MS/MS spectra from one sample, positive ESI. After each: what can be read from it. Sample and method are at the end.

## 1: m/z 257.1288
Faint (<10%): 211.1333 193.1222 213.1385 [C14H17N2+ (loss of CO2)] 200.0938 [C12H12N2O+•] 201.1387 [C13H17N2+ (loss of C2O2)] 240.1021 [C15H14NO2+ (loss of NH3)] 184.1119 [C13H14N+ (loss of C2H3NO2)] 239.1170 [C15H15N2O+ (loss of H2O)] 214.1065 197.0833 241.0970 [C14H13N2O2+ (loss of CH4)] 213.0658 [C12H9N2O2+ (loss of C3H8)] 227.0817 [C13H11N2O2+ (loss of C2H6)] 201.1017 [C12H13N2O+ (loss of C3H4O)] 187.0866 221.1173 122.0586 83.0477 113.0583 120.0430 213.1012 123.0789
Moderate (10-40%): 242.1050 [C14H14N2O2+•] 228.0889 [C13H12N2O2+•] 229.0982 [C13H13N2O2+ (loss of C2H4)] 212.1070 [C14H14NO+ (loss of CH3NO)]
Intense (>40%): 257.1284 [precursor] 229.1335 [C14H17N2O+ (loss of CO)]
Interpretation: The ion is C15H17N2O2+. Elutes at 291 s.

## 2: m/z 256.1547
Faint (<10%): 109.0650 [C7H9O+] 256.1545 [precursor] 113.0598 123.0805 175.1116 69.0335 165.1274 129.0909 147.1167 203.1063
Moderate (10-40%): 193.1221 [C12H17O2+ (loss of CH5NO2)] 126.0994 121.1013 [C9H13+] 125.0961 [C8H13O+] 221.1173 [C13H17O3+ (loss of H2O + NH3)]
Intense (>40%): 111.0443 [C6H7O2+] 239.1278 [C13H19O4+ (loss of NH3)] 111.0806 [C7H11O+]
Interpretation: The ion is C13H22NO4+. Elutes at 284 s.

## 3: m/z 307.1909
Moderate (10-40%): 185.0959 217.1588 [C15H21O+ (loss of C3H6O3)] 183.1165 157.1011 [C12H13+] 159.1167 [C12H15+] 145.1010 [C11H13+] 81.0700 [C6H9+] 213.1272 [C15H17O+ (loss of C3H10O3)] 231.1380 [C15H19O2+ (loss of C3H8O2)] 101.0601 [C5H9O2+] 171.1166 [C13H15+] 119.0856 [C9H11+] 107.0857 [C8H11+] 189.1271 [C13H17O+] 109.0650 [C7H9O+] 121.1013 [C9H13+] 93.0701 [C7H9+] 95.0857 [C7H11+]
Intense (>40%): 259.1693 [C17H23O2+ (loss of CH4O2)] 201.1271 [C14H17O+] 307.1900 [precursor] 85.0649 [C5H9O+] 271.1690 [C18H23O2+ (loss of 2 H2O)] 289.1799 [C18H25O3+ (loss of H2O)] 277.1800 [C17H25O3+ (loss of CH2O)] 241.1587 [C17H21O+ (loss of CH6O3)] 175.1116 [C12H15O+] 161.0960 [C11H13O+]
Interpretation: The ion is C18H27O4+. Elutes at 283 s.

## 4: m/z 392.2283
Moderate (10-40%): 155.1067 [C9H15O2+] 115.0755 [C6H11O2+] 111.0807 [C7H11O+] 109.1015 [C8H13+] 101.0601 [C5H9O2+] 203.0911 [C9H15O5+] 339.1788 [C18H27O6+ (loss of 2 H2O + NH3)] 113.0963 [C7H13O+] 125.0597 [C7H9O2+] 109.0652 [C7H9O+] 93.0701 [C7H9+] 123.0803 [C8H11O+] 69.0698 [C5H9+] 111.0443 [C6H7O2+] 157.0861 [C8H13O3+] 99.0808 [C6H11O+] 119.0858 [C9H11+]
Intense (>40%): 167.0703 [C9H11O3+] 97.0651 [C6H9O+] 185.0809 [C9H13O4+] 74.0964 121.0649 [C8H9O+] 113.0599 [C6H9O2+] 139.0752 [C8H11O2+] 99.0443 [C5H7O2+] 149.0598 [C9H9O2+] 137.0961 [C9H13O+] 95.0858 [C7H11+]
Interpretation: The ion is C18H34NO8+. Elutes at 292 s.

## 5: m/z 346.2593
Moderate (10-40%): 249.1851 [C16H25O2+ (loss of C2H11NO3)] 97.0651 [C6H9O+] 311.1496 123.0805 [C8H11O+] 113.0599 [C6H9O2+] 231.1745 [C16H23O+] 293.2115 [C18H29O3+ (loss of 2 H2O + NH3)] 99.0444 [C5H7O2+] 121.1013 [C9H13+] 169.0863 [C9H13O3+] 111.0807 [C7H11O+] 109.0651 [C7H9O+] 283.1544 109.1015 [C8H13+] 95.0857 [C7H11+] 81.0700 [C6H9+] 101.0601 [C5H9O2+] 133.1011 [C10H13+] 93.0701 [C7H9+] 153.0911 [C9H13O2+] 107.0859 [C8H11+] 257.1901 [C18H25O+ (loss of H11NO4)] 125.0961 [C8H13O+] 99.0807 [C6H11O+] 119.0857 [C9H11+]
Intense (>40%): 275.2005 [C18H27O2+ (loss of H9NO3)] 74.0965 329.1596
Interpretation: The ion is C18H36NO5+. Elutes at 285 s.

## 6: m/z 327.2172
Moderate (10-40%): 71.0855 131.0855 [C10H11+] 175.1116 [C12H15O+] 177.0909 149.0961 [C10H13O+] 123.0805 [C8H11O+] 121.1013 [C9H13+] 97.0651 [C6H9O+] 119.0857 [C9H11+] 147.1169 [C11H15+] 95.0858 [C7H11+] 93.0702 [C7H9+] 81.0700 [C6H9+] 133.1011 [C10H13+] 157.1012 113.0599 [C6H9O2+] 107.0858 [C8H11+] 245.1900 [C17H25O+ (loss of CH6O4)] 125.0962 [C8H13O+] 109.1014 [C8H13+] 91.0544 [C7H7+] 105.0702 [C8H9+] 255.1742 [C18H23O+ (loss of H8O4)] 145.1012 [C11H13+]
Intense (>40%): 291.1953 [C18H27O3+ (loss of 2 H2O)] 309.2060 [C18H29O4+ (loss of H2O)] 99.0807 [C6H11O+] 273.1848 [C18H25O2+ (loss of 3 H2O)]
Interpretation: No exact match. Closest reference: FA 18:2;O3 ([M+H-H2O]+ 311.2217), shifted by +15.9949 (+O). (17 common, 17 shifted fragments) Ion formula C18H31O5+. The scaffold is a hypothesis. Elutes at 287 s.

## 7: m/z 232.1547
Faint (<10%): 123.0804 [C8H11O+] 137.0959 [C9H13O+ (loss of C2H9NO3)] 109.1014 [C8H13+] 115.0755 [C6H11O2+] 79.0543 [C6H7+] 69.0698 [C5H9+] 125.0596 [C7H9O2+] 157.0859 [C8H13O3+ (loss of C3H9NO)] 59.0493 [C3H7O+] 215.1277 [C11H19O4+ (loss of NH3)] 57.0337 55.0544 105.9631 139.0752 67.0542 73.0648 149.9527 167.9632 113.0962 121.1012 179.1062
Moderate (10-40%): 99.0442 [C5H7O2+] 95.0857 [C7H11+] 101.0600 [C5H9O2+]
Intense (>40%): 97.0650 [C6H9O+]
Interpretation: The ion is C11H22NO4+. Elutes at 283 s.

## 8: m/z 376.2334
Moderate (10-40%): 199.0962 [C10H15O4+] 109.0650 [C7H9O+] 113.0599 [C6H9O2+] 95.0858 [C7H11+] 153.0909 [C9H13O2+] 109.1014 [C8H13+] 169.0860 [C9H13O3+] 341.1966 [C18H29O6+ (loss of H2O + NH3)] 111.0807 [C7H11O+] 121.1012 [C9H13+] 157.0859 [C8H13O3+] 141.0909 [C8H13O2+] 111.0442 [C6H7O2+] 99.0808 [C6H11O+] 323.1846 [C18H27O5+ (loss of 2 H2O + NH3)] 139.0754 [C8H11O2+] 107.0858 [C8H11+] 305.1747 [C18H25O4+ (loss of H9NO3)] 143.0705 [C7H11O3+] 95.0493 [C6H7O+] 165.0910 [C10H13O2+]
Intense (>40%): 97.0651 [C6H9O+] 74.0965 123.0805 [C8H11O+] 99.0443 [C5H7O2+] 101.0601 [C5H9O2+] 115.0756 [C6H11O2+] 137.0960 [C9H13O+]
Interpretation: The ion is C18H34NO7+. Elutes at 280 s.

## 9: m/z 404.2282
Faint (<10%): 181.0866 [C10H13O3+]
Moderate (10-40%): 169.0860 [C9H13O3+] 109.0650 [C7H9O+] 123.0806 [C8H11O+] 113.0599 [C6H9O2+] 125.0598 [C7H9O2+] 105.0701 [C8H9+] 101.0602 [C5H9O2+] 387.2021 [C19H31O8+ (loss of NH3)] 111.0443 [C6H7O2+] 99.0443 [C5H7O2+] 111.0807 [C7H11O+] 121.0648 [C8H9O+] 127.0754 [C7H11O2+] 137.0958 [C9H13O+] 139.0750 [C8H11O2+] 95.0858 [C7H11+] 109.1013 [C8H13+] 369.1915 [C19H29O7+ (loss of H2O + NH3)] 143.0701 [C7H11O3+] 165.0907 [C10H13O2+] 93.0700 [C7H9+] 99.0805 [C6H11O+] 167.1063 [C10H15O2+] 59.0493 [C3H7O+]
Intense (>40%): 74.0965 97.0651 [C6H9O+] 115.0756 [C6H11O2+]
Interpretation: Best ion formula, uncertain: C19H34NO8+. Elutes at 290 s.

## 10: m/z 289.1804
Moderate (10-40%): 259.1696 [C17H23O2+ (loss of CH2O)] 201.1273 [C14H17O+ (loss of C4H8O2)] 231.1382 [C15H19O2+ (loss of C3H6O)] 161.0961 [C11H13O+] 85.0650 [C5H9O+] 171.1167 [C13H15+] 145.1011 [C11H13+] 159.1168 [C12H15+] 213.1275 [C15H17O+ (loss of C3H8O2)] 157.1013 [C12H13+] 187.1115 [C13H15O+] 109.0650 [C7H9O+] 81.0700 [C6H9+] 241.1585 [C17H21O+ (loss of CH4O2)] 173.0960 [C12H13O+] 95.0856 [C7H11+] 175.1115 [C12H15O+] 183.1167 [C14H15+] 143.0856 [C11H11+] 169.1010 [C13H13+] 185.1318 [C14H17+] 111.0443 [C6H7O2+] 93.0701 [C7H9+] 131.0856 [C10H11+] 119.0856 [C9H11+] 105.0702 [C8H9+]
Intense (>40%): 289.1797 [precursor] 271.1694 [C18H23O2+ (loss of H2O)]
Interpretation: The ion is C18H25O3+. Elutes at 282 s.

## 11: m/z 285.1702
Moderate (10-40%): 223.1327 [C13H19O3+ (loss of C2H6O2)] 227.1276 [C12H19O4+ (loss of C3H6O)] 121.1014 [C9H13+] 125.0962 [C8H13O+] 109.0651 [C7H9O+] 163.1115 [C11H15O+] 241.1428 [C13H21O4+ (loss of C2H4O)] 81.0700 [C6H9+] 85.0649 [C5H9O+] 193.0855 231.1382 [C15H19O2+ (loss of 3 H2O)]
Intense (>40%): 221.1538 [C14H21O2+ (loss of CH2O2 + H2O)] 139.0752 [C8H11O2+] 195.1377 [C12H19O2+ (loss of C3H6O3)] 211.0964 [C11H15O4+ (loss of C4H10O)] 165.0910 [C10H13O2+] 137.1324 [C10H17+] 267.1594 [C15H23O4+ (loss of H2O)] 249.1488 [C15H21O3+ (loss of 2 H2O)] 123.0805 [C8H11O+] 95.0858 [C7H11+] 203.1430 [C14H19O+ (loss of CH6O4)] 113.0599 [C6H9O2+] 93.0702 [C7H9+] 209.1172 [C12H17O3+ (loss of C3H8O2)] 107.0858 [C8H11+] 109.1015 [C8H13+] 97.0651 [C6H9O+]
Interpretation: The ion is C15H25O5+. Elutes at 285 s.

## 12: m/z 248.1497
Faint (<10%): 72.0809 95.0859 [C7H11+] 231.1231 101.0603 [C5H9O2+] 69.0698 91.0542 113.0602 202.1240 59.0493 207.1025 123.0807 57.0337 69.0336 115.0759 83.0492 125.0965 67.0543
Moderate (10-40%): 97.0651 [C6H9O+] 230.1179 93.0702 [C7H9+] 71.0492 [C4H7O+] 83.0857 [C6H11+] 109.1015 [C8H13+] 99.0443 [C5H7O2+] 137.0961 [C9H13O+] 55.0545 [C4H7+]
Intense (>40%): 155.1067 [C9H15O2+ (loss of C2H7NO3)] 111.0807 [C7H11O+]
Interpretation: The ion is C11H22NO5+. Elutes at 286 s.

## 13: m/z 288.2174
Faint (<10%): 177.1271 [C12H17O+] 83.0493 [C5H7O+] 217.1586 [C15H21O+ (loss of H9NO3)] 113.0598 [C6H9O2+] 211.1324 [C12H19O3+ (loss of C3H11NO)] 155.1068 [C9H15O2+] 107.0859 [C8H11+] 123.0805 [C8H11O+] 93.0701 [C7H9+] 135.1167 [C10H15+] 99.0806 [C6H11O+] 169.0860 109.0650 [C7H9O+] 97.0650 [C6H9O+] 121.1013 [C9H13+] 127.0750 [C7H11O2+] 149.1324 [C11H17+] 232.0225 95.0860 [C7H11+]
Moderate (10-40%): 235.1693 [C15H23O2+ (loss of 2 H2O + NH3)] 195.1376 [C12H19O2+ (loss of C3H11NO2)] 85.0649 [C5H9O+] 247.0458 230.0432 99.0443 [C5H7O2+]
Intense (>40%): 253.1799 [C15H25O3+ (loss of H2O + NH3)] 111.0807 [C7H11O+] 125.0961 [C8H13O+]
Interpretation: Ion C15H30NO4+, likely [M+NH4]+ of C15H26O4; structure open. Elutes at 292 s.

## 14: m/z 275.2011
Faint (<10%): 145.1013 [C11H13+] 81.0700 [C6H9+] 107.0859 [C8H11+] 91.0544 [C7H7+] 95.0858 [C7H11+] 131.0854 [C10H11+] 159.1169 [C12H15+] 93.0701 [C7H9+] 161.1324 [C12H17+] 121.1013 [C9H13+] 247.1446 69.0699 [C5H9+] 109.1013 [C8H13+] 149.0958 [C10H13O+] 109.0651 [C7H9O+] 67.0542 [C5H7+] 257.1540 123.0804 [C8H11O+] 171.1161 [C13H15+] 215.1437 [C15H19O+ (loss of C3H8O)] 173.1320 [C13H17+] 135.0804 [C9H11O+]
Moderate (10-40%): 133.1011 [C10H13+] 147.1169 [C11H15+] 105.0701 [C8H9+] 119.0857 [C9H11+] 257.1897 [C18H25O+ (loss of H2O)]
Intense (>40%): 275.2002 [precursor]
Interpretation: The ion is C18H27O2+. Class: Fatty Acyls. Elutes at 284 s.

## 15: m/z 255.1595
Moderate (10-40%): 173.1324 [C13H17+ (loss of CH6O4)] 93.0701 [C7H9+] 119.0857 [C9H11+] 237.1468 201.1273 [C14H17O+ (loss of 3 H2O)] 161.0960 [C11H13O+ (loss of C3H10O3)] 107.0858 [C8H11+] 149.1327 [C11H17+] 95.0858 [C7H11+] 179.1066 [C11H15O2+ (loss of C3H8O2)] 135.1167 [C10H15+] 113.0600 [C6H9O2+] 121.1013 [C9H13+] 255.1578 [precursor] 195.1378 [C12H19O2+ (loss of C2H4O2)] 85.0649 [C5H9O+] 111.0807 [C7H11O+] 123.0806 [C8H11O+] 197.1325
Intense (>40%): 209.1535 [C13H21O2+ (loss of CH2O2)] 159.1168 [C12H15+ (loss of C2H8O4)] 219.1381 [C14H19O2+ (loss of 2 H2O)] 125.0961 [C8H13O+] 151.1118 [C10H15O+] 177.1273 [C12H17O+ (loss of C2H6O3)] 133.1012 [C10H13+] 109.1014 [C8H13+] 191.1429 [C13H19O+ (loss of CH2O2 + H2O)]
Interpretation: Ion C14H23O4+, likely [M+H]+ of C14H22O4; structure open. Elutes at 290 s.
Structure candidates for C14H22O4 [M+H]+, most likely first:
CC1CCC2C(C)OC3OC4(C)CCC1C32OO4 0.11
something else 0.89

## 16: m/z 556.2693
Faint (<10%): 116.0707 [C5H10NO2+] 349.2122 [C19H29N2O4+] 128.1434 [C8H18N+] 538.2572 [C26H40N3O7S+ (loss of H2O)] 186.1486 [C10H20NO2+] 321.2173 [C18H29N2O3+] 331.2018 [C19H27N2O3+] 158.1540 474.2587 149.0267 492.2692 528.2721 119.0491 194.0810 377.2065
Moderate (10-40%): 70.0651 [C4H8N+]
Intense (>40%): 180.0687 [C6H14NO3S+] 88.0394 [C3H6NO2+] 136.0755 [C8H10NO+]
Interpretation: Ion C26H42N3O8S+, likely [M+H]+ of C26H41N3O8S; structure open. Class: Peptidomimetics. Elutes at 290 s.
Structure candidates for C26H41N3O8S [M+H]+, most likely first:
CCCCCCCC(NC=O)C(O)C(=O)NC(Cc1ccc(O)cc1)C(=O)N(C)C(CC[S+](C)[O-])C(=O)O (in silico) 0.14
something else 0.86

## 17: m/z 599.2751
Faint (<10%): 136.0755 [C8H10NO+] 99.0557 [C4H7N2O+] 213.1599 [C11H21N2O2+] 336.1929 [C17H26N3O4+] 400.1884 168.1384 [C10H18NO+] 281.1860 [C15H25N2O3+] 123.1172 [C9H15+] 251.1018 [C12H15N2O4+] 279.1334 [C14H19N2O4+] 517.2691 [C23H41N4O7S+ (loss of C4H2O2)] 89.0602 [C4H9O2+] 151.1116 [C10H15O+] 114.0553 [C5H8NO2+] 225.1608 489.2708 81.0700 162.0583 202.0859 581.2634
Moderate (10-40%): 326.2079 [C16H28N3O4+] 535.2761 [C26H39N4O8+ (loss of CH4OS)] 308.1974 [C16H26N3O3+] 354.2027 [C17H28N3O5+] 149.0267 [C5H9O3S+]
Intense (>40%): 418.2004 270.1814 [C13H24N3O3+] 70.0652 [C4H8N+]
Interpretation: Ion C27H43N4O9S+, likely [M+H]+ of C27H42N4O9S; structure open. Class: Carboxylic acids and derivatives. Elutes at 282 s.

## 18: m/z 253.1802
Moderate (10-40%): 85.0649 [C5H9O+] 193.1221 [C12H17O2+ (loss of C3H8O)] 95.0857 [C7H11+] 253.1798 [precursor] 235.1694 [C15H23O2+ (loss of H2O)] 99.0443 [C5H7O2+] 107.0858 [C8H11+] 123.0805 [C8H11O+] 177.1272 [C12H17O+ (loss of C3H8O2)] 109.1014 [C8H13+] 195.1377 [C12H19O2+ (loss of C3H6O)] 93.0701 [C7H9+] 99.0807 [C6H11O+] 149.1324 [C11H17+] 113.0599 [C6H9O2+] 149.0961 [C10H13O+] 169.1223 [C10H17O2+ (loss of C5H8O)] 121.1012 [C9H13+] 81.0700 [C6H9+] 71.0491 [C4H7O+] 123.1169 [C9H15+] 151.1118 [C10H15O+] 235.1332 135.1167 [C10H15+] 217.1585 [C15H21O+ (loss of 2 H2O)] 189.1272 [C13H17O+ (loss of C2H8O2)]
Intense (>40%): 111.0806 [C7H11O+] 125.0961 [C8H13O+]
Interpretation: The ion is C15H25O3+. Elutes at 293 s.

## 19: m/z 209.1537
Moderate (10-40%): 135.0803 [C9H11O+ (loss of C4H10O)] 151.1117 [C10H15O+ (loss of C3H6O)] 133.1011 [C10H13+ (loss of C3H8O2)] 84.9598 119.0856 [C9H11+ (loss of C4H10O2)] 173.1323 [C13H17+ (loss of 2 H2O)] 107.0858 [C8H11+] 109.1014 [C8H13+] 123.0805 [C8H11O+ (loss of C5H10O)] 95.0857 [C7H11+] 131.0854 [C10H11+ (loss of C3H10O2)] 149.1325 [C11H17+ (loss of C2H4O2)] 163.1115 [C11H15O+ (loss of C2H6O)] 93.0701 [C7H9+] 121.1012 [C9H13+ (loss of C4H8O2)] 149.0961 [C10H13O+ (loss of C3H8O)] 105.0701 [C8H9+] 135.1167 [C10H15+ (loss of C3H6O2)] 153.0910 [C9H13O2+ (loss of C4H8)] 81.0700 [C6H9+] 145.1012 [C11H13+ (loss of C2H8O2)] 151.0585 85.0648 [C5H9O+] 191.1066
Intense (>40%): 109.0650 [C7H9O+] 191.1427 [C13H19O+ (loss of H2O)] 209.1532 [precursor] 71.0491 [C4H7O+]
Interpretation: The ion is C13H21O2+. Elutes at 292 s.

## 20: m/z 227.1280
Faint (<10%): 81.0699 [C6H9+] 109.0650 [C7H9O+] 83.0856 [C6H11+] 79.0543 [C6H7+] 119.0856 [C9H11+] 123.0804 [C8H11O+] 107.0494 [C7H7O+] 209.1166 [C12H17O3+ (loss of H2O)] 67.0542 [C5H7+] 99.0443 [C5H7O2+] 55.0544 [C4H7+] 125.0597 [C7H9O2+] 121.0648 [C8H9O+] 95.0493 69.0698 111.0442 139.0751 97.0286
Moderate (10-40%): 95.0857 [C7H11+] 145.1012 [C11H13+ (loss of CH6O4)] 181.1220 [C11H17O2+ (loss of CH2O2)] 93.0701 [C7H9+] 107.0857 [C8H11+] 121.1012 [C9H13+] 169.0857 [C9H13O3+ (loss of C3H6O)]
Intense (>40%): 227.1277 [precursor] 163.1116 [C11H15O+ (loss of CH2O2 + H2O)] 135.1167 [C10H15+ (loss of C2H4O4)]
Interpretation: Ion C12H19O4+, likely [M+H]+ of C12H18O4; structure open. Elutes at 293 s.

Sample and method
Study organism: Cyanobacteria
Instrument: Q Exactive
Study design: Non-targeted LC-MS/MS of dissolved organic matter (DOM) extracted with PPL solid phase from cyanobacteria samples.
Preparation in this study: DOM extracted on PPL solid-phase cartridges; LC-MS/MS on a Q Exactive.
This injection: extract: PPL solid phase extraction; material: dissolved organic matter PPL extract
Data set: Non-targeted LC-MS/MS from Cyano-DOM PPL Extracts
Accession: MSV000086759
